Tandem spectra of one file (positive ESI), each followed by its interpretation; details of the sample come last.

{"Spectrum": "F1", "Precursor": 702.5047, "Z": "1+", "peak_list": [[99.0791,6],[123.1190,8],[133.1050,5],[184.0724,6,"C5H15NO4P+"],[247.8318,7],[264.2414,6],[267.1814,7],[289.1599,5,"C21H21O+"],[306.2790,6,"C20H36NO+"],[561.4877,100,"C36H65O4+"],[562.4924,33],[563.4793,7,"C32H68O5P+"],[564.4954,14,"C35H66NO4+"],[699.4670,7],[699.5317,12],[699.9652,5],[700.5203,9],[702.5115,38,"C38H73NO8P+ precursor"]]}
Assignment: Composition C38H73NO8P+; not identified further. Class: Glycerophospholipids. RT 12.7 min.

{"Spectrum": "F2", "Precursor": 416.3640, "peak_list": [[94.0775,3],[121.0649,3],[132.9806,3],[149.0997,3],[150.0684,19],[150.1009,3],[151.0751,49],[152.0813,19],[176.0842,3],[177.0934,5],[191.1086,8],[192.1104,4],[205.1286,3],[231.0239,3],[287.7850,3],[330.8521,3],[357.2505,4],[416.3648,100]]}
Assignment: Unknown. RT 13.2 min.

{"Spectrum": "F3", "Precursor": 166.0970, "Z": "1+", "peak_list": [[83.0619,7],[109.0785,5],[124.0874,45,"C6H10N3+ (C2H2O lost)"],[125.0707,12,"C6H9N2O+ (C2H3N lost)"],[148.0882,13],[149.0704,12,"C8H9N2O+ (NH3 lost)"],[149.9528,7],[150.1078,6],[166.0970,100,"C8H12N3O+ precursor"]]}
Assignment: C8H12N3O+; most likely C8H11N3O as [M+H]+. No structure assigned. RT 13.6 min.
Candidates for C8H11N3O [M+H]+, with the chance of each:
  16% CC(=O)Nc1cnc(C)nc1C (in silico)
  84% something else

{"Spectrum": "F4", "Precursor": 212.1646, "Z": "1+", "peak_list": [[130.0865,100,"C6H12NO2+ (C6H10 lost)"],[150.0689,8],[170.1238,11],[212.1638,50,"C12H22NO2+ precursor"]]}
Assignment: C12H22NO2+; most likely C12H21NO2 as [M+H]+. No structure assigned. RT 14.2 min.

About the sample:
Organism or sample type: Mus musculus
MS platform: maXis
Preparation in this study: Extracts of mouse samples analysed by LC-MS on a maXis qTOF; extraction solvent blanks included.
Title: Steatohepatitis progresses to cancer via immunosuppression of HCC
Tags: HCC, NAFLD, NASH
Accession: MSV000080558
